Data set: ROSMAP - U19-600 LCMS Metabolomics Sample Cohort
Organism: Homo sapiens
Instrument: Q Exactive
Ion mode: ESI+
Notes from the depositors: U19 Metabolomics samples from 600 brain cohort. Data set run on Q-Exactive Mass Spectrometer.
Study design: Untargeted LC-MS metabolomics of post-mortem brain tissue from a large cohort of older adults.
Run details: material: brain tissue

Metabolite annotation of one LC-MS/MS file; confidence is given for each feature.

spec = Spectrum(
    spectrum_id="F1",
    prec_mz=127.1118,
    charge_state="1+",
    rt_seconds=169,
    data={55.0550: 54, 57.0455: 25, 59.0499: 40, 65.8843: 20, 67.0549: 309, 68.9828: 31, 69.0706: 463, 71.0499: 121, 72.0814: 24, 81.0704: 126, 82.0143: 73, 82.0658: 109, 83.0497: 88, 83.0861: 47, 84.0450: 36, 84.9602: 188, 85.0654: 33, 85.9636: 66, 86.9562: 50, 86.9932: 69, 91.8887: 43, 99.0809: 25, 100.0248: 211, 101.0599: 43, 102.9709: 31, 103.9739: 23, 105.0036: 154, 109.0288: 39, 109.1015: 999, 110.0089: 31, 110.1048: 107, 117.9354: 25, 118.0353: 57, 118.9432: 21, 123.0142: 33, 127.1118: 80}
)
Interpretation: Composition C8H15O+; not identified further. Confidence 1.00.
Chance of each structure for C8H14O [M+H]+: sulcatone, CC(=O)CCC=C(C)C: 17%; 5-Octen-2-one, CCC=CCCC(C)=O: 5%; 5-Methyl-5-hepten-2-one, CC=C(C)CCC(C)=O: 5%; other: 73%
Peaks: 127.1118: C8H15O+ (precursor); 109.1015: C8H13+; 83.0861: C6H11+; 83.0497: C5H7O+; 81.0704: C6H9+; 71.0499: C4H7O+; 69.0706: C5H9+; 67.0549: C5H7+; 59.0499: C3H7O+; 55.0550: C4H7+

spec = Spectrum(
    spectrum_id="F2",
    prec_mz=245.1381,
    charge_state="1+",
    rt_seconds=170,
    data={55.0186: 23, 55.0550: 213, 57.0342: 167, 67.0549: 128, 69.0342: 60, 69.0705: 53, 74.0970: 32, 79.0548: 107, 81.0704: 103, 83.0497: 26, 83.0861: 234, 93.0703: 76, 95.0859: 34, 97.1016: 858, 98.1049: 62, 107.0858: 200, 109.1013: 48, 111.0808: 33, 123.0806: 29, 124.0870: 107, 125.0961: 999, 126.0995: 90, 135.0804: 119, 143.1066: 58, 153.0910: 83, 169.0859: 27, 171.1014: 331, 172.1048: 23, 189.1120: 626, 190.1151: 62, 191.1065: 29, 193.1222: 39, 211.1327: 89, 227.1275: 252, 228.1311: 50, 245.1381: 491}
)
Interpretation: Composition C12H21O5+; not identified further. Confidence 0.99.
Peaks: 245.1381: C12H21O5+ (precursor); 227.1275: C12H19O4+; 189.1120: C9H17O4+; 171.1014: C9H15O3+; 153.0910: C9H13O2+; 143.1066: C8H15O2+; 135.0804: C9H11O+; 125.0961: C8H13O+; 109.1013: C8H13+; 107.0858: C8H11+; 97.1016: C7H13+; 93.0703: C7H9+; 83.0861: C6H11+; 81.0704: C6H9+; 79.0548: C6H7+; 69.0705: C5H9+; 69.0342: C4H5O+; 67.0549: C5H7+; 57.0342: C3H5O+; 55.0550: C4H7+

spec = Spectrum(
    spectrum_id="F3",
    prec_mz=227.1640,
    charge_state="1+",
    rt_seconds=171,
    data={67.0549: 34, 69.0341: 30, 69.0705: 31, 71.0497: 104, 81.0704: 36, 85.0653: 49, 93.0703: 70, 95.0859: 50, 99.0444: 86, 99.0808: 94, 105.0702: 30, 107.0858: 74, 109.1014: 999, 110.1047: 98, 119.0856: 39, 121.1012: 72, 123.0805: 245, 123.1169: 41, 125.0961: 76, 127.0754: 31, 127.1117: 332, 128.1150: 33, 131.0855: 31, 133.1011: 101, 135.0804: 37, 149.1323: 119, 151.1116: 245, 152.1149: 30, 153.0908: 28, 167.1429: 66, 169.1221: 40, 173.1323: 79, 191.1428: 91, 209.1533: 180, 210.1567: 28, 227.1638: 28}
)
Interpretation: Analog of 6-[(2Z)-pent-2-en-1-yl]oxan-2-one (CCC=CCC1CCCC(=O)O1); mass difference +58.0419, +C3H6O. Likely C13H22O3, observed as [M+H]+. The scaffold is a hypothesis.
Peaks: 227.1638: C13H23O3+ (precursor); 209.1533: C13H21O2+; 191.1428: C13H19O+; 169.1221: C10H17O2+; 167.1429: C11H19O+; 153.0908: C9H13O2+; 151.1116: C10H15O+; 133.1011: C10H13+; 127.1117: C8H15O+; 127.0754: C7H11O2+; 125.0961: C8H13O+; 123.1169: C9H15+; 123.0805: C8H11O+; 109.1014: C8H13+; 107.0858: C8H11+; 105.0702: C8H9+; 99.0444: C5H7O2+; 95.0859: C7H11+; 93.0703: C7H9+; 85.0653: C5H9O+; 81.0704: C6H9+; 71.0497: C4H7O+; 69.0705: C5H9+; 69.0341: C4H5O+; 67.0549: C5H7+

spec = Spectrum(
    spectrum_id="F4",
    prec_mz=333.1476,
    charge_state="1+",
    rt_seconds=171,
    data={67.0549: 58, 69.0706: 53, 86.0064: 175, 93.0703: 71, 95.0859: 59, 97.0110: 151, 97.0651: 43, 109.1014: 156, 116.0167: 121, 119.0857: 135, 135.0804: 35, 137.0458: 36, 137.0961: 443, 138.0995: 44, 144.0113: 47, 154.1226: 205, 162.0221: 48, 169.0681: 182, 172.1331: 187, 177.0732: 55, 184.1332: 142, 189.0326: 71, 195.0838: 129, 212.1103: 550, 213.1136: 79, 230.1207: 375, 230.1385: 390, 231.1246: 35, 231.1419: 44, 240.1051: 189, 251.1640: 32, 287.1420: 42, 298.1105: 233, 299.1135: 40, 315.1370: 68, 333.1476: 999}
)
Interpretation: C14H25N2O5S+; most likely C14H24N2O5S as [M+H]+. No structure assigned. Class: Carboxylic acids and derivatives. Confidence 0.91.
Chance of each structure for C14H24N2O5S [M+H]+: O=C(O)CCCCCCCC1NC(C(=O)NCC(=O)O)CS1 (in silico): 17%; other: 83%
Peaks: 333.1476: C14H25N2O5S+ (precursor); 298.1105: C14H20NO4S+; 240.1051: C12H18NO2S+; 230.1385: C11H20NO4+; 230.1207: C11H20NO2S+; 212.1103: C11H18NOS+; 195.0838: C11H15OS+; 189.0326: C6H9N2O3S+; 184.1332: C10H18NO2+; 177.0732: C11H13S+; 172.1331: C9H18NO2+; 169.0681: C9H13OS+; 162.0221: C5H8NO3S+; 154.1226: C9H16NO+; 144.0113: C5H6NO2S+; 137.0961: C9H13O+; 135.0804: C9H11O+; 119.0857: C9H11+; 116.0167: C4H6NOS+; 109.1014: C8H13+; 97.0651: C6H9O+; 97.0110: C5H5S+; 95.0859: C7H11+; 93.0703: C7H9+; 86.0064: C3H4NS+; 69.0706: C5H9+; 67.0549: C5H7+

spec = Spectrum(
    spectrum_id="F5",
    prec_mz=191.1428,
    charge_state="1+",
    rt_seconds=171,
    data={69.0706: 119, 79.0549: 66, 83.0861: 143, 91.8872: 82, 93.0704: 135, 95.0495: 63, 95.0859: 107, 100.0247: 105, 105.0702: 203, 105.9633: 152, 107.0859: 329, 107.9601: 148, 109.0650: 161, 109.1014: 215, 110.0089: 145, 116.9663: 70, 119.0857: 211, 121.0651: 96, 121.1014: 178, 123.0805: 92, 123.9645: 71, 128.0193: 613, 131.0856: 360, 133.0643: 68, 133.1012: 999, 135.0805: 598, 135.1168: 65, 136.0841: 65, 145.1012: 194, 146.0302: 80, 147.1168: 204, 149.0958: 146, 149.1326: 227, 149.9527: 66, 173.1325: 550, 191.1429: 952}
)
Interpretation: Composition C13H19O+; not identified further. Confidence 1.00.
Peaks: 191.1429: C13H19O+ (precursor); 173.1325: C13H17+; 149.1326: C11H17+; 149.0958: C10H13O+; 147.1168: C11H15+; 145.1012: C11H13+; 135.1168: C10H15+; 135.0805: C9H11O+; 133.1012: C10H13+; 133.0643: C9H9O+; 131.0856: C10H11+; 123.0805: C8H11O+; 121.1014: C9H13+; 121.0651: C8H9O+; 119.0857: C9H11+; 109.1014: C8H13+; 109.0650: C7H9O+; 107.0859: C8H11+; 105.0702: C8H9+; 95.0859: C7H11+; 95.0495: C6H7O+; 93.0704: C7H9+; 83.0861: C6H11+; 79.0549: C6H7+; 69.0706: C5H9+

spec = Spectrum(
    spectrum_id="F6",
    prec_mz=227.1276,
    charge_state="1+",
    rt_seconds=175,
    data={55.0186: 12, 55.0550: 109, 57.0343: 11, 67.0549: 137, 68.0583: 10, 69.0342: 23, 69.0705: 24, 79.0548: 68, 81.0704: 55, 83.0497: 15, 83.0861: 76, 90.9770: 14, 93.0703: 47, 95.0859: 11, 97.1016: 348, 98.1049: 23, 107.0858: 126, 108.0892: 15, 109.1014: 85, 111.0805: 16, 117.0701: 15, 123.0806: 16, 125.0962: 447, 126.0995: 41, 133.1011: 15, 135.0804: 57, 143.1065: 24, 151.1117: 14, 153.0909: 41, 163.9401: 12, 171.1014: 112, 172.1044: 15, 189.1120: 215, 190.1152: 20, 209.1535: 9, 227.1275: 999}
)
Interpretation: Composition C12H19O4+; not identified further. May be an in-source fragment. Confidence 1.00.
Peaks: 227.1275: C12H19O4+ (precursor); 189.1120: C9H17O4+; 171.1014: C9H15O3+; 153.0909: C9H13O2+; 143.1065: C8H15O2+; 135.0804: C9H11O+; 125.0962: C8H13O+; 109.1014: C8H13+; 107.0858: C8H11+; 97.1016: C7H13+; 93.0703: C7H9+; 83.0861: C6H11+; 81.0704: C6H9+; 79.0548: C6H7+; 69.0705: C5H9+; 69.0342: C4H5O+; 67.0549: C5H7+; 55.0550: C4H7+

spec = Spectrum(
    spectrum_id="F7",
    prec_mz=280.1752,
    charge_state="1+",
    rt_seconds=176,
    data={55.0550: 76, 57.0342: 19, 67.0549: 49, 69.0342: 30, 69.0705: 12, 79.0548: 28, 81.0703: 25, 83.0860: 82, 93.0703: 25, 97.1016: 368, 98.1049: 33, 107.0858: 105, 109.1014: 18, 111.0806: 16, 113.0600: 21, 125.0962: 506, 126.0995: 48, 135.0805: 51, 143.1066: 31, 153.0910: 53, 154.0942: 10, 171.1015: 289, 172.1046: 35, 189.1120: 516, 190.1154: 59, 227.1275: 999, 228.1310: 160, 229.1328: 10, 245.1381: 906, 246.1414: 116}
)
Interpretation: C12H26NO6+; most likely C12H22O6 as [M+NH4]+. No structure assigned. Confidence 1.00.
Peaks: 245.1381: C12H21O5+; 227.1275: C12H19O4+; 189.1120: C9H17O4+; 171.1015: C9H15O3+; 153.0910: C9H13O2+; 135.0805: C9H11O+; 125.0962: C8H13O+; 107.0858: C8H11+; 97.1016: C7H13+; 83.0860: C6H11+; 67.0549: C5H7+; 55.0550: C4H7+

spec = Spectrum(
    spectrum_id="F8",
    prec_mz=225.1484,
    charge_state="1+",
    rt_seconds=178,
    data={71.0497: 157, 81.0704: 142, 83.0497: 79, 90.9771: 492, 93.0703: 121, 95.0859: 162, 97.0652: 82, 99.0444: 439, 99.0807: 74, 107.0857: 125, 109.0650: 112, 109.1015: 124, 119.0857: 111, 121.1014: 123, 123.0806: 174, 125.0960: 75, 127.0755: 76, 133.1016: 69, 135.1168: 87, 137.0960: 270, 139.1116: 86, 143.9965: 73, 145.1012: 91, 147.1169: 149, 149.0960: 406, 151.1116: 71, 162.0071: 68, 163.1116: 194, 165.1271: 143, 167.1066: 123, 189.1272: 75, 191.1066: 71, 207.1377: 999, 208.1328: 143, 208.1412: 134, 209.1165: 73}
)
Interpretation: C13H21O3+; most likely C13H20O3 as [M+H]+. No structure assigned. Confidence 0.95.
Peaks: 207.1377: C13H19O2+; 191.1066: C12H15O2+; 189.1272: C13H17O+; 167.1066: C10H15O2+; 165.1271: C11H17O+; 163.1116: C11H15O+; 151.1116: C10H15O+; 149.0960: C10H13O+; 147.1169: C11H15+; 145.1012: C11H13+; 139.1116: C9H15O+; 137.0960: C9H13O+; 135.1168: C10H15+; 133.1016: C10H13+; 127.0755: C7H11O2+; 125.0960: C8H13O+; 123.0806: C8H11O+; 121.1014: C9H13+; 119.0857: C9H11+; 109.1015: C8H13+; 109.0650: C7H9O+; 107.0857: C8H11+; 99.0807: C6H11O+; 99.0444: C5H7O2+; 97.0652: C6H9O+; 95.0859: C7H11+; 93.0703: C7H9+; 83.0497: C5H7O+; 81.0704: C6H9+; 71.0497: C4H7O+

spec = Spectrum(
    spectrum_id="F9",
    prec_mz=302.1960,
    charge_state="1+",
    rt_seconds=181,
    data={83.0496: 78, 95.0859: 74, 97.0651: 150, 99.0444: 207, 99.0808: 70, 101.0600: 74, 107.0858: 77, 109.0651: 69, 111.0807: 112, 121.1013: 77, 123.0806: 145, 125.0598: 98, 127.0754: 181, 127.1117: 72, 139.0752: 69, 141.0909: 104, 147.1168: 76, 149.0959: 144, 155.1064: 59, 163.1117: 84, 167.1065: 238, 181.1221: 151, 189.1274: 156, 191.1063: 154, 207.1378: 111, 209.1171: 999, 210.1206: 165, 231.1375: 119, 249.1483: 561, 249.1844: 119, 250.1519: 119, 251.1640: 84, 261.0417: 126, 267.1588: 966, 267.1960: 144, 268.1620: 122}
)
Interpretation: C15H28NO5+; most likely C15H24O5 as [M+NH4]+. No structure assigned. Confidence 0.96.
Peaks: 267.1588: C15H23O4+; 249.1483: C15H21O3+; 209.1171: C12H17O3+; 207.1378: C13H19O2+; 191.1063: C12H15O2+; 189.1274: C13H17O+; 181.1221: C11H17O2+; 167.1065: C10H15O2+; 163.1117: C11H15O+; 155.1064: C9H15O2+; 149.0959: C10H13O+; 147.1168: C11H15+; 141.0909: C8H13O2+; 139.0752: C8H11O2+; 127.1117: C8H15O+; 127.0754: C7H11O2+; 125.0598: C7H9O2+; 123.0806: C8H11O+; 121.1013: C9H13+; 111.0807: C7H11O+; 109.0651: C7H9O+; 107.0858: C8H11+; 101.0600: C5H9O2+; 99.0808: C6H11O+; 99.0444: C5H7O2+; 97.0651: C6H9O+; 95.0859: C7H11+; 83.0496: C5H7O+

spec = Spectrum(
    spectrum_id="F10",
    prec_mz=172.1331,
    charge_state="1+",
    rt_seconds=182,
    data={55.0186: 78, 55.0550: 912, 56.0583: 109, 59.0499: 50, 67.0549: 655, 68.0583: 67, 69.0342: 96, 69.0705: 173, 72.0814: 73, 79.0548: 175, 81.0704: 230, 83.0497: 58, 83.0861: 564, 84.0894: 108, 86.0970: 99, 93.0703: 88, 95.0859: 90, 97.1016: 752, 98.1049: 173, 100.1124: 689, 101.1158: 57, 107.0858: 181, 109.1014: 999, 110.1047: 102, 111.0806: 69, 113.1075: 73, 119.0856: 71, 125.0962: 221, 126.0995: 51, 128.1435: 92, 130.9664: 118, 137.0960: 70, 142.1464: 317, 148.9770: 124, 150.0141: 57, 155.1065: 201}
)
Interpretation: Composition C9H18NO2+; not identified further. Confidence 0.99.
Peaks: 155.1065: C9H15O2+; 137.0960: C9H13O+; 125.0962: C8H13O+; 119.0856: C9H11+; 111.0806: C7H11O+; 109.1014: C8H13+; 107.0858: C8H11+; 97.1016: C7H13+; 95.0859: C7H11+; 93.0703: C7H9+; 83.0861: C6H11+; 83.0497: C5H7O+; 81.0704: C6H9+; 79.0548: C6H7+; 69.0705: C5H9+; 69.0342: C4H5O+; 67.0549: C5H7+; 59.0499: C3H7O+; 55.0550: C4H7+; 55.0186: C3H3O+

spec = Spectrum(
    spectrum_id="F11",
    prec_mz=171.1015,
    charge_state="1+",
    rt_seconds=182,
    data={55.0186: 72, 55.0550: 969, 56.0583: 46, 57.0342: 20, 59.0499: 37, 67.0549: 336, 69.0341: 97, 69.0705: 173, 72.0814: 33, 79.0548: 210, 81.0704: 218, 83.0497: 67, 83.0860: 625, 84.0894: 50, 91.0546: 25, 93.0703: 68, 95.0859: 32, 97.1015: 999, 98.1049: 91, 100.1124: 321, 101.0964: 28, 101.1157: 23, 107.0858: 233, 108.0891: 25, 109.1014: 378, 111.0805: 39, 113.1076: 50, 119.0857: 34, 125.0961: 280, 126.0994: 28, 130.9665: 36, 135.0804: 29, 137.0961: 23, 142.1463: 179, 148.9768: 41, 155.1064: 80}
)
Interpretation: C9H15O3+; most likely C9H14O3 as [M+H]+. No structure assigned. Confidence 0.75.
Peaks: 125.0961: C8H13O+; 109.1014: C8H13+; 107.0858: C8H11+; 97.1015: C7H13+; 93.0703: C7H9+; 83.0860: C6H11+; 83.0497: C5H7O+; 81.0704: C6H9+; 79.0548: C6H7+; 69.0705: C5H9+; 69.0341: C4H5O+; 67.0549: C5H7+; 55.0550: C4H7+; 55.0186: C3H3O+

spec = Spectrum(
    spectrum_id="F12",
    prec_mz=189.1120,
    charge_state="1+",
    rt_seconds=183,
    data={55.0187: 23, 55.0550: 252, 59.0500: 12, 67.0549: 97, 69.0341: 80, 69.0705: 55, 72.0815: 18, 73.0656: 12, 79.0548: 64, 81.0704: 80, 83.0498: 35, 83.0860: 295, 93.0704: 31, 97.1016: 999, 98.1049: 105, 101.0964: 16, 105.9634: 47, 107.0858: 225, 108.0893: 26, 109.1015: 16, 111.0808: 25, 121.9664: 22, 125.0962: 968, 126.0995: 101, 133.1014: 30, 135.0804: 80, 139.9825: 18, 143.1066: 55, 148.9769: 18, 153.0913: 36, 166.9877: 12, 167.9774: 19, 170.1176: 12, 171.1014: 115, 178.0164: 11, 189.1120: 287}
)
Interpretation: [M+H]+, C9H16O4, C(=O)(O)CCCCCCCC(=O)O, Azelaic acid [level 2]. Class: Lipids and lipid-like molecules / Fatty Acyls.
Peaks: 189.1120: C9H17O4+ (precursor); 171.1014: C9H15O3+; 153.0913: C9H13O2+; 143.1066: C8H15O2+; 135.0804: C9H11O+; 125.0962: C8H13O+; 111.0808: C7H11O+; 109.1015: C8H13+; 107.0858: C8H11+; 101.0964: C6H13O+; 97.1016: C7H13+; 93.0704: C7H9+; 83.0860: C6H11+; 83.0498: C5H7O+; 81.0704: C6H9+; 79.0548: C6H7+; 69.0705: C5H9+; 69.0341: C4H5O+; 67.0549: C5H7+; 59.0500: C3H7O+; 55.0550: C4H7+; 55.0187: C3H3O+

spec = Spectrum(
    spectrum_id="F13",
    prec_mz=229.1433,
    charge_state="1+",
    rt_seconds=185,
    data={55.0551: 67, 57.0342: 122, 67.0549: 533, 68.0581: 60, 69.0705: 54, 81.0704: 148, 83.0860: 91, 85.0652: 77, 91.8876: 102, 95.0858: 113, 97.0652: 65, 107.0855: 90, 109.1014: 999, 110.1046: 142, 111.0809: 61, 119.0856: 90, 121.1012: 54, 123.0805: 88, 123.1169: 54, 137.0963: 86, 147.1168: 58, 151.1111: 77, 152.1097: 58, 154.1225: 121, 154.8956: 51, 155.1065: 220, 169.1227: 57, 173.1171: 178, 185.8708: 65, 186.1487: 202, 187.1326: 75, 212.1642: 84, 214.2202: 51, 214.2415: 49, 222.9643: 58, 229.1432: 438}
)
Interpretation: C12H21O4+; most likely C12H20O4 as [M+H]+. No structure assigned. Confidence 0.91.
Peaks: 229.1432: C12H21O4+ (precursor); 187.1326: C10H19O3+; 173.1171: C9H17O3+; 169.1227: C10H17O2+; 155.1065: C9H15O2+; 151.1111: C10H15O+; 147.1168: C11H15+; 137.0963: C9H13O+; 123.1169: C9H15+; 123.0805: C8H11O+; 121.1012: C9H13+; 119.0856: C9H11+; 111.0809: C7H11O+; 109.1014: C8H13+; 107.0855: C8H11+; 97.0652: C6H9O+; 95.0858: C7H11+; 85.0652: C5H9O+; 83.0860: C6H11+; 81.0704: C6H9+; 69.0705: C5H9+; 67.0549: C5H7+; 57.0342: C3H5O+; 55.0551: C4H7+

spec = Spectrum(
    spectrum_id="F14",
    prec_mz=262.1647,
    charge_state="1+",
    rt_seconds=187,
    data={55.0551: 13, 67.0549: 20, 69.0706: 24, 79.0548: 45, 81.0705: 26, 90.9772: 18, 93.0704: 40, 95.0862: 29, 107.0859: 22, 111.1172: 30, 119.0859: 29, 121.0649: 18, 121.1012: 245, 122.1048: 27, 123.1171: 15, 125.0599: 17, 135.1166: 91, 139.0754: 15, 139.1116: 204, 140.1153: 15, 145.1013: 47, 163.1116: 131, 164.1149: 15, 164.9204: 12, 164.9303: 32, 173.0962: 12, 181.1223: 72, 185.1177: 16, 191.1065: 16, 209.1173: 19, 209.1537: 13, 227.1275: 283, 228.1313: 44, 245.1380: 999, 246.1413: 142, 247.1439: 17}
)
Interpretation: C12H24NO5+; most likely C12H20O5 as [M+NH4]+. No structure assigned. Confidence 0.99.
Peaks: 245.1380: C12H21O5+; 227.1275: C12H19O4+; 181.1223: C11H17O2+; 163.1116: C11H15O+; 145.1013: C11H13+; 139.1116: C9H15O+; 135.1166: C10H15+; 121.1012: C9H13+; 93.0704: C7H9+; 79.0548: C6H7+

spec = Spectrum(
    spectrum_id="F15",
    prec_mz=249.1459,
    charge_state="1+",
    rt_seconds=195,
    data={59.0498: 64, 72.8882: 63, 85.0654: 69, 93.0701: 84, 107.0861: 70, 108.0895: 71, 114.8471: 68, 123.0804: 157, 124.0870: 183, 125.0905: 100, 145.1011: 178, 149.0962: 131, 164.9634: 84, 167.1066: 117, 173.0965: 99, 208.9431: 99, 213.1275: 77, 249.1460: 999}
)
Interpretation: C13H22NaO3+; most likely C13H22O3 as [M+Na]+. No structure assigned. This ion alone may not settle the call. Confidence 0.92.
Peaks: 249.1460: C13H22NaO3+ (precursor); 167.1066: C10H15O2+; 149.0962: C10H13O+; 145.1011: C11H13+; 123.0804: C8H11O+; 107.0861: C8H11+; 93.0701: C7H9+; 85.0654: C5H9O+; 59.0498: C3H7O+

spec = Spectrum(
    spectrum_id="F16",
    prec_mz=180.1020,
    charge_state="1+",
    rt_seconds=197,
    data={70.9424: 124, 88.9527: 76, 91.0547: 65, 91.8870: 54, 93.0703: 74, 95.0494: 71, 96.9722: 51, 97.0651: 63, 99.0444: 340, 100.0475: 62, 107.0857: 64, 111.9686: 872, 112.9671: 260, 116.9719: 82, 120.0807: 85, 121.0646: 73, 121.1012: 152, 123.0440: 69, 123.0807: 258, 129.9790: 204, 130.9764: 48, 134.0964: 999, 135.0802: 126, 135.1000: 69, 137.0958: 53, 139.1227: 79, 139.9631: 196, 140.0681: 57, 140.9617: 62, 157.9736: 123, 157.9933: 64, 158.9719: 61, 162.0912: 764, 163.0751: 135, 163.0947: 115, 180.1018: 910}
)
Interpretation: C10H14NO2+; most likely C10H13NO2 as [M+H]+. No structure assigned. Confidence 0.92.
Peaks: 180.1018: C10H14NO2+ (precursor); 163.0751: C10H11O2+; 162.0912: C10H12NO+; 137.0958: C9H13O+; 135.0802: C9H11O+; 134.0964: C9H12N+; 123.0807: C8H11O+; 123.0440: C7H7O2+; 121.1012: C9H13+; 121.0646: C8H9O+; 120.0807: C8H10N+; 107.0857: C8H11+; 99.0444: C5H7O2+; 97.0651: C6H9O+; 95.0494: C6H7O+; 93.0703: C7H9+; 91.0547: C7H7+

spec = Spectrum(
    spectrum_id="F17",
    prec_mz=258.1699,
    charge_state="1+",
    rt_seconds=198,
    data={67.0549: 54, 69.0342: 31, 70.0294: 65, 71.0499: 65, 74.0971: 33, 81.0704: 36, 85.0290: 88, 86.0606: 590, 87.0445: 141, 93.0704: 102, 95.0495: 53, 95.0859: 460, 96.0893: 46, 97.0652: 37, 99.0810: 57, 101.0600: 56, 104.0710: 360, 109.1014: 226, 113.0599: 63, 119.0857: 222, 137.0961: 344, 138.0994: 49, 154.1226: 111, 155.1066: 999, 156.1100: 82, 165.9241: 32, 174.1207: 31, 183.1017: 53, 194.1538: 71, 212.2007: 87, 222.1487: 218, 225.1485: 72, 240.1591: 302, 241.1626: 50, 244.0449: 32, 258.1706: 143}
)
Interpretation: C13H24NO4+; most likely C13H23NO4 as [M+H]+. No structure assigned. Confidence 0.88.
Peaks: 258.1706: C13H24NO4+ (precursor); 240.1591: C13H22NO3+; 222.1487: C13H20NO2+; 194.1538: C12H20NO+; 183.1017: C10H15O3+; 155.1066: C9H15O2+; 154.1226: C9H16NO+; 137.0961: C9H13O+; 119.0857: C9H11+; 113.0599: C6H9O2+; 109.1014: C8H13+; 104.0710: C4H10NO2+; 101.0600: C5H9O2+; 99.0810: C6H11O+; 95.0859: C7H11+; 95.0495: C6H7O+; 93.0704: C7H9+; 87.0445: C4H7O2+; 86.0606: C4H8NO+; 85.0290: C4H5O2+; 71.0499: C4H7O+; 70.0294: C3H4NO+; 67.0549: C5H7+

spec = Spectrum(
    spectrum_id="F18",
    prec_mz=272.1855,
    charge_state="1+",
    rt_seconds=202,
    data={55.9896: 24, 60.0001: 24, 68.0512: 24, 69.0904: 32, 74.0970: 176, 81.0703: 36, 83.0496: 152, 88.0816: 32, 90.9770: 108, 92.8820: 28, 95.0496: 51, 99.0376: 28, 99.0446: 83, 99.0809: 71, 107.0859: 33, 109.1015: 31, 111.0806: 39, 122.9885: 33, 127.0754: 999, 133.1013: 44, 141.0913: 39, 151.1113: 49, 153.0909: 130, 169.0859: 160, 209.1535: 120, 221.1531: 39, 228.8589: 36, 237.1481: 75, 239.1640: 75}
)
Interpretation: C14H26NO4+; most likely C14H22O4 as [M+NH4]+. No structure assigned. Confidence 0.96.
Peaks: 237.1481: C14H21O3+; 209.1535: C13H21O2+; 169.0859: C9H13O3+; 153.0909: C9H13O2+; 151.1113: C10H15O+; 133.1013: C10H13+; 127.0754: C7H11O2+; 99.0809: C6H11O+; 99.0446: C5H7O2+; 95.0496: C6H7O+; 83.0496: C5H7O+
